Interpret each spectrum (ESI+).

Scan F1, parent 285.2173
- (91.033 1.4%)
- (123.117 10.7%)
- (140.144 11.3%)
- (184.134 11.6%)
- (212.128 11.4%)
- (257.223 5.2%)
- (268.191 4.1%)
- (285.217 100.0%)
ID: Tentative composition C15H29N2O3+. Estimated probability 0.81. tR 45 s.
Annotated peaks: 123.117 C9H15+ | 140.144 C9H18N+ | 184.134 C10H18NO2+ | 212.128 C11H18NO3+ | 257.223 C14H29N2O2+ | 268.191 C15H26NO3+ | 285.217 C15H29N2O3+ (precursor)

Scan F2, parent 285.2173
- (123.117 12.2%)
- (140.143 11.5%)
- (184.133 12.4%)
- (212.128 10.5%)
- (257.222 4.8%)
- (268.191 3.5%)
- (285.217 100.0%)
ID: Tentative composition C15H29N2O3+. Estimated probability 0.81. tR 62 s.
Annotated peaks: 123.117 C9H15+ | 140.143 C9H18N+ | 184.133 C10H18NO2+ | 212.128 C11H18NO3+ | 257.222 C14H29N2O2+ | 268.191 C15H26NO3+ | 285.217 C15H29N2O3+ (precursor)

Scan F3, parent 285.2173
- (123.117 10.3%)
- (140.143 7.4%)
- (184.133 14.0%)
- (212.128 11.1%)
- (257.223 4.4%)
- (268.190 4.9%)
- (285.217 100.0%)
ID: Tentative composition C15H29N2O3+. Estimated probability 0.81. tR 67 s.
Annotated peaks: 123.117 C9H15+ | 140.143 C9H18N+ | 184.133 C10H18NO2+ | 212.128 C11H18NO3+ | 257.223 C14H29N2O2+ | 268.190 C15H26NO3+ | 285.217 C15H29N2O3+ (precursor)

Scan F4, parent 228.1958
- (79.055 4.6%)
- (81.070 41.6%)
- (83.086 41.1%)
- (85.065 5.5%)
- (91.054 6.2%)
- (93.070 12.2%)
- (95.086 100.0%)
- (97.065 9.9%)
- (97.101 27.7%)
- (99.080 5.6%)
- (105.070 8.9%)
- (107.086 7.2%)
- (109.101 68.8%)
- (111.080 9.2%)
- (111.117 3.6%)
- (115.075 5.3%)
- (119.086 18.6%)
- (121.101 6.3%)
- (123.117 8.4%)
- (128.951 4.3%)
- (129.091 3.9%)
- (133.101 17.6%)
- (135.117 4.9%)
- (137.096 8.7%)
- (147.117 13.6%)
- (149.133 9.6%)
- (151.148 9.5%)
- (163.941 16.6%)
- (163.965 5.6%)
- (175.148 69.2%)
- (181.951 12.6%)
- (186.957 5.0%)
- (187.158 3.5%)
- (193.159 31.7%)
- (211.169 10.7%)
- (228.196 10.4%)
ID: Composition C13H26NO2+; not identified further. Class: Fatty Acyls. Estimated probability 1.00. tR 230 s.
Annotated peaks: 79.055 C6H7+ | 81.070 C6H9+ | 83.086 C6H11+ | 85.065 C5H9O+ | 91.054 C7H7+ | 93.070 C7H9+ | 95.086 C7H11+ | 97.065 C6H9O+ | 97.101 C7H13+ | 99.080 C6H11O+ | 105.070 C8H9+ | 107.086 C8H11+ | 109.101 C8H13+ | 111.080 C7H11O+ | 115.075 C6H11O2+ | 119.086 C9H11+ | 121.101 C9H13+ | 123.117 C9H15+ | 133.101 C10H13+ | 135.117 C10H15+ | 147.117 C11H15+ | 149.133 C11H17+ | 151.148 C11H19+ | 175.148 C13H19+ | 193.159 C13H21O+ | 211.169 C13H23O2+ | 228.196 C13H26NO2+ (precursor)

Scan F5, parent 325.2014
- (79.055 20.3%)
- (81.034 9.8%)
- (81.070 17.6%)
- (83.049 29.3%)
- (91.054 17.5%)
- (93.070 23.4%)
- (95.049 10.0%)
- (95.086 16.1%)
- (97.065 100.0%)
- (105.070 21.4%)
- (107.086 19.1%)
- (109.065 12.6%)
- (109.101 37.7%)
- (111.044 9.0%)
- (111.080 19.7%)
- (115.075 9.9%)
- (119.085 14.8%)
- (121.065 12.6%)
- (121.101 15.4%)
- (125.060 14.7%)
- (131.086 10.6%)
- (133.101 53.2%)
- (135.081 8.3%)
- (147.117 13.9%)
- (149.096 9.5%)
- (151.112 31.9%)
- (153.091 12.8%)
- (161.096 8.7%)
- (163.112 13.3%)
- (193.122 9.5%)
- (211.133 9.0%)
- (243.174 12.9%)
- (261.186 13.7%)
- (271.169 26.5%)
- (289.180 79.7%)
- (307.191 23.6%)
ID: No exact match. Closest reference: FA 18:2;O3 ([M+H-H2O]+ 311.2217), shifted by +13.9793 (+O -H2). Ion formula C18H29O5+. The scaffold is a hypothesis. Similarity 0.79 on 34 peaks. tR 247 s.
Annotated peaks: 79.055 C6H7+ | 81.034 C5H5O+ | 81.070 C6H9+ | 83.049 C5H7O+ | 91.054 C7H7+ | 93.070 C7H9+ | 95.049 C6H7O+ | 95.086 C7H11+ | 97.065 C6H9O+ | 105.070 C8H9+ | 107.086 C8H11+ | 109.065 C7H9O+ | 109.101 C8H13+ | 111.044 C6H7O2+ | 111.080 C7H11O+ | 119.085 C9H11+ | 121.065 C8H9O+ | 121.101 C9H13+ | 125.060 C7H9O2+ | 131.086 C10H11+ | 133.101 C10H13+ | 135.081 C9H11O+ | 147.117 C11H15+ | 149.096 C10H13O+ | 151.112 C10H15O+ | 161.096 C11H13O+ | 163.112 C11H15O+ | 243.174 C17H23O+ | 271.169 C18H23O2+ | 289.180 C18H25O3+ | 307.191 C18H27O4+

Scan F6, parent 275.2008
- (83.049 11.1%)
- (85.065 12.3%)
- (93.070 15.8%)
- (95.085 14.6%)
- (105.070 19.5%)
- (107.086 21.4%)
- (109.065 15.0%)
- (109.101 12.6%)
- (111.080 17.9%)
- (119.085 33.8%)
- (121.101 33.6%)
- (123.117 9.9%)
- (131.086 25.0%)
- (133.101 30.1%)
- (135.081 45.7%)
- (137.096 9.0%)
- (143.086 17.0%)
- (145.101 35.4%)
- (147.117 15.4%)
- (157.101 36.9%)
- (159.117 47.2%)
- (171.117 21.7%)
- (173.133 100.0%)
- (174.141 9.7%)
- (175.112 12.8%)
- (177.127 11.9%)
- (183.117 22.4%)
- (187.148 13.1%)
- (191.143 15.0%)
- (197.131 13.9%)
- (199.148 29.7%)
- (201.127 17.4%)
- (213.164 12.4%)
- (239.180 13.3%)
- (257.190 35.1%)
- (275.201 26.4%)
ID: Composition C18H27O2+; not identified further. Class: Prenol lipids. Estimated probability 1.00. tR 261 s.
Annotated peaks: 83.049 C5H7O+ | 85.065 C5H9O+ | 93.070 C7H9+ | 95.085 C7H11+ | 105.070 C8H9+ | 107.086 C8H11+ | 109.065 C7H9O+ | 109.101 C8H13+ | 111.080 C7H11O+ | 119.085 C9H11+ | 121.101 C9H13+ | 123.117 C9H15+ | 131.086 C10H11+ | 133.101 C10H13+ | 135.081 C9H11O+ | 137.096 C9H13O+ | 143.086 C11H11+ | 145.101 C11H13+ | 147.117 C11H15+ | 157.101 C12H13+ | 159.117 C12H15+ | 171.117 C13H15+ | 173.133 C13H17+ | 175.112 C12H15O+ | 177.127 C12H17O+ | 187.148 C14H19+ | 191.143 C13H19O+ | 199.148 C15H19+ | 201.127 C14H17O+ | 213.164 C16H21+ | 239.180 C18H23+ | 257.190 C18H25O+ | 275.201 C18H27O2+ (precursor)

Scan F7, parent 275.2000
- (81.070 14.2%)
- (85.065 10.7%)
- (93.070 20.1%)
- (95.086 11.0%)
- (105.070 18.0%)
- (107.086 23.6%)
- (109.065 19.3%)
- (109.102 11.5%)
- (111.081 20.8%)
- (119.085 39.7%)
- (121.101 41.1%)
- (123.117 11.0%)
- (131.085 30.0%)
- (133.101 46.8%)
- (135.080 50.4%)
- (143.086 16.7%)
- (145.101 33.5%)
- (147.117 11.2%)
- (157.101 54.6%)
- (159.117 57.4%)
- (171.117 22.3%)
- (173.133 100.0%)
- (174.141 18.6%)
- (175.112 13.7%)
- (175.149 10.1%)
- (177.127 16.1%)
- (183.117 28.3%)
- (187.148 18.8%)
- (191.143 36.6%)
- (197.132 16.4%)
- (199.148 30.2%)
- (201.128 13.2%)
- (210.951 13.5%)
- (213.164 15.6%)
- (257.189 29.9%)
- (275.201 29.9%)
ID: Composition C18H27O2+; not identified further. Estimated probability 1.00. tR 268 s.
Annotated peaks: 81.070 C6H9+ | 85.065 C5H9O+ | 93.070 C7H9+ | 95.086 C7H11+ | 105.070 C8H9+ | 107.086 C8H11+ | 109.065 C7H9O+ | 109.102 C8H13+ | 111.081 C7H11O+ | 119.085 C9H11+ | 121.101 C9H13+ | 123.117 C9H15+ | 131.085 C10H11+ | 133.101 C10H13+ | 135.080 C9H11O+ | 143.086 C11H11+ | 145.101 C11H13+ | 147.117 C11H15+ | 157.101 C12H13+ | 159.117 C12H15+ | 171.117 C13H15+ | 173.133 C13H17+ | 174.141 C13H18+• | 175.112 C12H15O+ | 175.149 C13H19+ | 177.127 C12H17O+ | 187.148 C14H19+ | 191.143 C13H19O+ | 197.132 C15H17+ | 199.148 C15H19+ | 201.128 C14H17O+ | 213.164 C16H21+ | 275.201 C18H27O2+ (precursor)

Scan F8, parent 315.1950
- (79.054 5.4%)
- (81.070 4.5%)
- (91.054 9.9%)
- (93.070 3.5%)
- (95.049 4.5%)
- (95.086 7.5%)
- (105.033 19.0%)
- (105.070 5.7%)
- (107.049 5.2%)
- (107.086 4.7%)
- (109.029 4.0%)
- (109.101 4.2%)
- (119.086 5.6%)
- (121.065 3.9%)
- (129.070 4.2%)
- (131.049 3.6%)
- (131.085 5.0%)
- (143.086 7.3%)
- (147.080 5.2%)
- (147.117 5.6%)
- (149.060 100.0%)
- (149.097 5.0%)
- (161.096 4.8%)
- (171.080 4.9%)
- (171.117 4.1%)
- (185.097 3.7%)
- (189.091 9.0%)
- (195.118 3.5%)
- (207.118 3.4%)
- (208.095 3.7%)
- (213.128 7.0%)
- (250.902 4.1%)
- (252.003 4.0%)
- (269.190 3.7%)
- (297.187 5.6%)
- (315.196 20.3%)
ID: Composition C20H27O3+; not identified further. Estimated probability 1.00. tR 275 s.
Annotated peaks: 79.054 C6H7+ | 81.070 C6H9+ | 91.054 C7H7+ | 95.049 C6H7O+ | 95.086 C7H11+ | 105.033 C7H5O+ | 105.070 C8H9+ | 107.049 C7H7O+ | 107.086 C8H11+ | 109.101 C8H13+ | 119.086 C9H11+ | 129.070 C10H9+ | 131.085 C10H11+ | 143.086 C11H11+ | 147.080 C10H11O+ | 147.117 C11H15+ | 149.060 C9H9O2+ | 149.097 C10H13O+ | 161.096 C11H13O+ | 171.080 C12H11O+ | 171.117 C13H15+ | 189.091 C12H13O2+ | 213.128 C15H17O+ | 315.196 C20H27O3+ (precursor)

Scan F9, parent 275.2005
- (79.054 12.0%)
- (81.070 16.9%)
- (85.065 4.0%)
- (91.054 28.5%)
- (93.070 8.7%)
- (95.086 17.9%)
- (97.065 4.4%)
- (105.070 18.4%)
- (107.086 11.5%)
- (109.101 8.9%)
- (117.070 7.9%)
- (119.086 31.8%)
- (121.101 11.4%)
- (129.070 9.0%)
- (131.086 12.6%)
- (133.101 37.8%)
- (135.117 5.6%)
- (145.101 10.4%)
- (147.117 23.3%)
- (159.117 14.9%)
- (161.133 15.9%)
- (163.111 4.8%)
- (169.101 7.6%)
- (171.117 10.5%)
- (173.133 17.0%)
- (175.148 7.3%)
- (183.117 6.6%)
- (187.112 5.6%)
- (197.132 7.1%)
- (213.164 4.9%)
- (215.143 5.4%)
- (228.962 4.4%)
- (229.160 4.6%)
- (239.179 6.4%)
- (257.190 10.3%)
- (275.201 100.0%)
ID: Composition C18H27O2+; not identified further. Class: Fatty Acyls. Estimated probability 1.00. tR 278 s.
Annotated peaks: 79.054 C6H7+ | 81.070 C6H9+ | 85.065 C5H9O+ | 91.054 C7H7+ | 93.070 C7H9+ | 95.086 C7H11+ | 97.065 C6H9O+ | 105.070 C8H9+ | 107.086 C8H11+ | 109.101 C8H13+ | 117.070 C9H9+ | 119.086 C9H11+ | 121.101 C9H13+ | 129.070 C10H9+ | 131.086 C10H11+ | 133.101 C10H13+ | 135.117 C10H15+ | 145.101 C11H13+ | 147.117 C11H15+ | 159.117 C12H15+ | 161.133 C12H17+ | 163.111 C11H15O+ | 171.117 C13H15+ | 173.133 C13H17+ | 175.148 C13H19+ | 187.112 C13H15O+ | 197.132 C15H17+ | 213.164 C16H21+ | 215.143 C15H19O+ | 229.160 C16H21O+ | 239.179 C18H23+ | 257.190 C18H25O+ | 275.201 C18H27O2+ (precursor)

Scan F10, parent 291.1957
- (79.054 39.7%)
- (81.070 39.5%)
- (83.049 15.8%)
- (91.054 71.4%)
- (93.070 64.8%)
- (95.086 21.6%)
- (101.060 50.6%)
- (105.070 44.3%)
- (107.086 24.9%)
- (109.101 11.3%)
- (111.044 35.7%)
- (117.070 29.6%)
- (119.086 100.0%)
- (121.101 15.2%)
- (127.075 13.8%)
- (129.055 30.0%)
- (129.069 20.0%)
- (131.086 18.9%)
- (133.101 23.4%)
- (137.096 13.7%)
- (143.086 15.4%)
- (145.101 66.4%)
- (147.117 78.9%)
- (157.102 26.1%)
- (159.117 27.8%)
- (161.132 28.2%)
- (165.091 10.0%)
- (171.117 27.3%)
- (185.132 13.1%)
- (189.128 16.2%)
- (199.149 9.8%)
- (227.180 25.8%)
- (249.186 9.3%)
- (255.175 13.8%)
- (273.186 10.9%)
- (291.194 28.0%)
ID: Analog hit: FA 18:4;O | [M+H-H2O]+ | delta +15.9949 | +O. Ion formula C18H27O3+. Treat the relationship as a lead only. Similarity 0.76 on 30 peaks. tR 289 s.
Annotated peaks: 79.054 C6H7+ | 81.070 C6H9+ | 83.049 C5H7O+ | 91.054 C7H7+ | 93.070 C7H9+ | 95.086 C7H11+ | 105.070 C8H9+ | 107.086 C8H11+ | 109.101 C8H13+ | 111.044 C6H7O2+ | 117.070 C9H9+ | 119.086 C9H11+ | 121.101 C9H13+ | 131.086 C10H11+ | 133.101 C10H13+ | 137.096 C9H13O+ | 143.086 C11H11+ | 145.101 C11H13+ | 147.117 C11H15+ | 157.102 C12H13+ | 159.117 C12H15+ | 161.132 C12H17+ | 165.091 C10H13O2+ | 171.117 C13H15+ | 185.132 C14H17+ | 189.128 C13H17O+ | 273.186 C18H25O2+ | 291.194 C18H27O3+ (precursor)

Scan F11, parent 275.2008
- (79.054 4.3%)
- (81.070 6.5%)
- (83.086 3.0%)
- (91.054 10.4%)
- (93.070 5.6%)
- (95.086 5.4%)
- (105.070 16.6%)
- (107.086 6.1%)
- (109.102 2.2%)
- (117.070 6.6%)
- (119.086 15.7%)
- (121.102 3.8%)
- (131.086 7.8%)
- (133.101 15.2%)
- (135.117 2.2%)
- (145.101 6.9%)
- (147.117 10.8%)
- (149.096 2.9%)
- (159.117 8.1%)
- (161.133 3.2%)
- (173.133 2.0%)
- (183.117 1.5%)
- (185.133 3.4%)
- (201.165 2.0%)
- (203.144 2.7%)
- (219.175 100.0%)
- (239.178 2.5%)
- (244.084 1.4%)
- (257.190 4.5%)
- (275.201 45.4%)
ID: Composition C18H27O2+; not identified further. Estimated probability 1.00. tR 293 s.
Annotated peaks: 79.054 C6H7+ | 81.070 C6H9+ | 91.054 C7H7+ | 93.070 C7H9+ | 95.086 C7H11+ | 105.070 C8H9+ | 107.086 C8H11+ | 117.070 C9H9+ | 119.086 C9H11+ | 131.086 C10H11+ | 133.101 C10H13+ | 145.101 C11H13+ | 147.117 C11H15+ | 159.117 C12H15+ | 219.175 C15H23O+ | 257.190 C18H25O+ | 275.201 C18H27O2+ (precursor)

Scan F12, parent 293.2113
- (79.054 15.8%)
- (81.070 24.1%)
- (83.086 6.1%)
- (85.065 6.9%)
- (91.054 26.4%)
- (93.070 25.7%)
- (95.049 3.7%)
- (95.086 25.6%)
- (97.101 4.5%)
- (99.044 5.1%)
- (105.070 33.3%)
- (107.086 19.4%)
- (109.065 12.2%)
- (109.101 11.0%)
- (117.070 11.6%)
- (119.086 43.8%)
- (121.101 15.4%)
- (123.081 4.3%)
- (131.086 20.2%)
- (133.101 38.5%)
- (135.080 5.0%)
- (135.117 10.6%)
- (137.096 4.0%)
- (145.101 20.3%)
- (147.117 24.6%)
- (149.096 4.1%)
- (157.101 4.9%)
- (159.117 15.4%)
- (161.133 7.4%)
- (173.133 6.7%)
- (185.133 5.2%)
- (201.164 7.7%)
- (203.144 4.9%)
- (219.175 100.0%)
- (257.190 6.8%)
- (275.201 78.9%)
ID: Composition C18H29O3+; not identified further. Estimated probability 1.00. tR 294 s.
Annotated peaks: 79.054 C6H7+ | 81.070 C6H9+ | 83.086 C6H11+ | 85.065 C5H9O+ | 91.054 C7H7+ | 93.070 C7H9+ | 95.086 C7H11+ | 97.101 C7H13+ | 99.044 C5H7O2+ | 105.070 C8H9+ | 107.086 C8H11+ | 109.065 C7H9O+ | 109.101 C8H13+ | 117.070 C9H9+ | 119.086 C9H11+ | 121.101 C9H13+ | 123.081 C8H11O+ | 131.086 C10H11+ | 133.101 C10H13+ | 135.080 C9H11O+ | 135.117 C10H15+ | 145.101 C11H13+ | 147.117 C11H15+ | 149.096 C10H13O+ | 157.101 C12H13+ | 159.117 C12H15+ | 161.133 C12H17+ | 173.133 C13H17+ | 201.164 C15H21+ | 203.144 C14H19O+ | 219.175 C15H23O+ | 257.190 C18H25O+ | 275.201 C18H27O2+

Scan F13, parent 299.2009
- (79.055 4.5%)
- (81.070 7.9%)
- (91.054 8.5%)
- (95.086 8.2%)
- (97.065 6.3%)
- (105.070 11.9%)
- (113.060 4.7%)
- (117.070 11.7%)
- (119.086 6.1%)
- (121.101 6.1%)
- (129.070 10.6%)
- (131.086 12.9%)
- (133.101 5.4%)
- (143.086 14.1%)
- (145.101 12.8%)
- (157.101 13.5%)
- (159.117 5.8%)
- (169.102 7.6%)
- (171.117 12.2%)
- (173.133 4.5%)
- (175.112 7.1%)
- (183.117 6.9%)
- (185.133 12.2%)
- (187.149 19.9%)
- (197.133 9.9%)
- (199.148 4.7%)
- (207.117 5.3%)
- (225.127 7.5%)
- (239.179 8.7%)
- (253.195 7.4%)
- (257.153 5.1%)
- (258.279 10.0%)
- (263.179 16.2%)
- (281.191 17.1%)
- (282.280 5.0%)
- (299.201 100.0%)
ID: Composition C20H27O2+; not identified further. Estimated probability 1.00. tR 313 s.
Annotated peaks: 79.055 C6H7+ | 81.070 C6H9+ | 91.054 C7H7+ | 95.086 C7H11+ | 97.065 C6H9O+ | 105.070 C8H9+ | 113.060 C6H9O2+ | 117.070 C9H9+ | 119.086 C9H11+ | 121.101 C9H13+ | 129.070 C10H9+ | 131.086 C10H11+ | 133.101 C10H13+ | 143.086 C11H11+ | 145.101 C11H13+ | 157.101 C12H13+ | 159.117 C12H15+ | 169.102 C13H13+ | 171.117 C13H15+ | 173.133 C13H17+ | 175.112 C12H15O+ | 183.117 C14H15+ | 185.133 C14H17+ | 187.149 C14H19+ | 197.133 C15H17+ | 199.148 C15H19+ | 225.127 C16H17O+ | 239.179 C18H23+ | 253.195 C19H25+ | 257.153 C17H21O2+ | 263.179 C20H23+ | 281.191 C20H25O+ | 299.201 C20H27O2+ (precursor)

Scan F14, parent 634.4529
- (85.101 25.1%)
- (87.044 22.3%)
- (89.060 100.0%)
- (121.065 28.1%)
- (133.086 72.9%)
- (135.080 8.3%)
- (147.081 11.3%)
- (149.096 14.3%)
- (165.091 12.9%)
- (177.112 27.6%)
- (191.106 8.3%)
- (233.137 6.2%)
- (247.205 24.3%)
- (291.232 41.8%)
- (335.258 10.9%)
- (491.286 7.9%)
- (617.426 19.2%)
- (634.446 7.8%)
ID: Nonoxynol-9, C33H60O10, [M+NH4]+, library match (level 2). SMILES CCCCCCCCCc1ccc(OCCOCCOCCOCCOCCOCCOCCOCCOCCO)cc1. (Benzenoids / Phenol ethers). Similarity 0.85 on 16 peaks. tR 330 s.
Annotated peaks: 85.101 C6H13+ from *CCCCCC | 87.044 C4H7O2+ | 89.060 C4H9O2+ from *CCOCCO | 121.065 C8H9O+ | 133.086 C6H13O3+ from *CCOCCOCCO | 135.080 C9H11O+ | 147.081 C10H11O+ | 149.096 C10H13O+ | 165.091 C10H13O2+ | 177.112 C8H17O4+ from *CCOCCOCCOCCO | 191.106 C12H15O2+ | 247.205 C17H27O+ from *CCOc1ccc(CCCCCCCCC)cc1 | 291.232 C19H31O2+ from *CCOCCOc1ccc(CCCCCCCCC)cc1 | 335.258 C21H35O3+ from *CCOCCOCCOc1ccc(CCCCCCCCC)cc1 | 491.286 C24H43O10+ from *c1ccc(OCCOCCOCCOCCOCCOCCOCCOCCOCCO)cc1 | 617.426 C33H61O10+ | 634.446 C33H64NO10+ (precursor)

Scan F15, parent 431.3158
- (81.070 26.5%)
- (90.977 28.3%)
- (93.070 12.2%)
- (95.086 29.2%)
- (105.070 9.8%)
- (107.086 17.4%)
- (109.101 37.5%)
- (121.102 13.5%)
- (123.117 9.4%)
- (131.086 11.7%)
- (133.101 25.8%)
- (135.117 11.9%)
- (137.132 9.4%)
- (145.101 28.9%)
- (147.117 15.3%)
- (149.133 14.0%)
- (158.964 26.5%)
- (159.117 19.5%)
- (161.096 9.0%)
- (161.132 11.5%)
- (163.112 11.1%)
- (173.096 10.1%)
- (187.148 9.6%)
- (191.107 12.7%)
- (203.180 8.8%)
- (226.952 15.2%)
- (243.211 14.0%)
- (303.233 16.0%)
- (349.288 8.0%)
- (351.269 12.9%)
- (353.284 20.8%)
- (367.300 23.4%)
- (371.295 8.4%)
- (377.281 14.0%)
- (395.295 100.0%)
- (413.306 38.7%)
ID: Composition C27H43O4+; not identified further. Class: Steroids and steroid derivatives. Estimated probability 1.00. tR 347 s.
Annotated peaks: 81.070 C6H9+ | 93.070 C7H9+ | 95.086 C7H11+ | 105.070 C8H9+ | 107.086 C8H11+ | 109.101 C8H13+ | 121.102 C9H13+ | 123.117 C9H15+ | 131.086 C10H11+ | 133.101 C10H13+ | 135.117 C10H15+ | 137.132 C10H17+ | 145.101 C11H13+ | 147.117 C11H15+ | 149.133 C11H17+ | 159.117 C12H15+ | 161.096 C11H13O+ | 161.132 C12H17+ | 163.112 C11H15O+ | 173.096 C12H13O+ | 187.148 C14H19+ | 191.107 C12H15O2+ | 203.180 C15H23+ | 243.211 C18H27+ | 303.233 C20H31O2+ | 349.288 C26H37+ | 351.269 C25H35O+ | 353.284 C25H37O+ | 367.300 C26H39O+ | 371.295 C25H39O2+ | 395.295 C27H39O2+ | 413.306 C27H41O3+

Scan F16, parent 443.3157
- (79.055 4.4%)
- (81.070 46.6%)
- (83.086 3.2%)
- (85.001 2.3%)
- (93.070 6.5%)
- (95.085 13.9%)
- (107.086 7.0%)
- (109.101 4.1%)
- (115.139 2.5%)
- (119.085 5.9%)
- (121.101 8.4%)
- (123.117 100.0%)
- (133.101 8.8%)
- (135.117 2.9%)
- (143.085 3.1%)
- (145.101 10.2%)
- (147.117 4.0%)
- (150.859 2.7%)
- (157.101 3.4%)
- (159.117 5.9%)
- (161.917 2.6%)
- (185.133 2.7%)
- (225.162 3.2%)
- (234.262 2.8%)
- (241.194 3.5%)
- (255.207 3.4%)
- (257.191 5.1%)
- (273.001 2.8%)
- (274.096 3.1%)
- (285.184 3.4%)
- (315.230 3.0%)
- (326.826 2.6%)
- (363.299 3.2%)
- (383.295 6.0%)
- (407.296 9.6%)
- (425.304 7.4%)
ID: Composition C28H43O4+; not identified further. Estimated probability 0.95. tR 353 s.
Annotated peaks: 79.055 C6H7+ | 81.070 C6H9+ | 93.070 C7H9+ | 95.085 C7H11+ | 107.086 C8H11+ | 109.101 C8H13+ | 119.085 C9H11+ | 121.101 C9H13+ | 123.117 C9H15+ | 133.101 C10H13+ | 145.101 C11H13+ | 147.117 C11H15+ | 159.117 C12H15+ | 257.191 C18H25O+ | 383.295 C26H39O2+ | 407.296 C28H39O2+ | 425.304 C28H41O3+

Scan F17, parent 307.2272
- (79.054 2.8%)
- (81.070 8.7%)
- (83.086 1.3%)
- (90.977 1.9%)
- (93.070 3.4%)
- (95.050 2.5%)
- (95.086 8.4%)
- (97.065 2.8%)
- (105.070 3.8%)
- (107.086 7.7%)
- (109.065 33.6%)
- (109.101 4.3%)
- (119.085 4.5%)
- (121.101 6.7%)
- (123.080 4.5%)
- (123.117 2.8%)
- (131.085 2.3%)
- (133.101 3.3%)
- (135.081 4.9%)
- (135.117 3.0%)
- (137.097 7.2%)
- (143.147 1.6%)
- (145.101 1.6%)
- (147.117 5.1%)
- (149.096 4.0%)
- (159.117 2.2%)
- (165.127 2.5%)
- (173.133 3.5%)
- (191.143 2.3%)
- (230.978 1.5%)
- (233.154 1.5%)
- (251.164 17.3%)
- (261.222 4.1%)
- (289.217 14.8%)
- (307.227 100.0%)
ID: Composition C19H31O3+; not identified further. Estimated probability 1.00. tR 358 s.
Annotated peaks: 79.054 C6H7+ | 81.070 C6H9+ | 93.070 C7H9+ | 95.050 C6H7O+ | 95.086 C7H11+ | 97.065 C6H9O+ | 105.070 C8H9+ | 107.086 C8H11+ | 109.065 C7H9O+ | 109.101 C8H13+ | 119.085 C9H11+ | 121.101 C9H13+ | 123.080 C8H11O+ | 123.117 C9H15+ | 131.085 C10H11+ | 133.101 C10H13+ | 135.081 C9H11O+ | 135.117 C10H15+ | 137.097 C9H13O+ | 145.101 C11H13+ | 147.117 C11H15+ | 149.096 C10H13O+ | 159.117 C12H15+ | 165.127 C11H17O+ | 173.133 C13H17+ | 191.143 C13H19O+ | 233.154 C15H21O2+ | 251.164 C15H23O3+ | 261.222 C18H29O+ | 289.217 C19H29O2+ | 307.227 C19H31O3+ (precursor)

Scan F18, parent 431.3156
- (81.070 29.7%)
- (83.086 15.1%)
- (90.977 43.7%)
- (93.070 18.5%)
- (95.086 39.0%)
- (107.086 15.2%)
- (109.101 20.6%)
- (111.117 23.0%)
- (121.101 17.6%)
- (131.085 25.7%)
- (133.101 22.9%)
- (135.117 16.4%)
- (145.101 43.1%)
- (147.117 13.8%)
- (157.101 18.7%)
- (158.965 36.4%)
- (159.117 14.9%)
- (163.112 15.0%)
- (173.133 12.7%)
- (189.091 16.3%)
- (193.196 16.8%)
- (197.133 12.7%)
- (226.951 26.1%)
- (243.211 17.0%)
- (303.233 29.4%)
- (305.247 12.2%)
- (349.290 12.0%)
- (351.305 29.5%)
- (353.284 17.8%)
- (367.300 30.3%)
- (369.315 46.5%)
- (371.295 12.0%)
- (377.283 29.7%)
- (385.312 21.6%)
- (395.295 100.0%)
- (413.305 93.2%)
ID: Composition C27H43O4+; not identified further. Estimated probability 0.98. tR 369 s.
Annotated peaks: 81.070 C6H9+ | 83.086 C6H11+ | 93.070 C7H9+ | 95.086 C7H11+ | 107.086 C8H11+ | 109.101 C8H13+ | 111.117 C8H15+ | 121.101 C9H13+ | 131.085 C10H11+ | 133.101 C10H13+ | 135.117 C10H15+ | 145.101 C11H13+ | 147.117 C11H15+ | 157.101 C12H13+ | 159.117 C12H15+ | 163.112 C11H15O+ | 173.133 C13H17+ | 189.091 C12H13O2+ | 193.196 C14H25+ | 197.133 C15H17+ | 243.211 C18H27+ | 303.233 C20H31O2+ | 305.247 C20H33O2+ | 349.290 C26H37+ | 351.305 C26H39+ | 353.284 C25H37O+ | 367.300 C26H39O+ | 369.315 C26H41O+ | 371.295 C25H39O2+ | 377.283 C27H37O+ | 385.312 C26H41O2+ | 395.295 C27H39O2+ | 413.305 C27H41O3+

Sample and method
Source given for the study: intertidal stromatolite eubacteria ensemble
Instrument: Q Exactive
Preparation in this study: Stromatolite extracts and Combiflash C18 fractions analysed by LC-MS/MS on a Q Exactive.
Setting: intertidal pool
Study: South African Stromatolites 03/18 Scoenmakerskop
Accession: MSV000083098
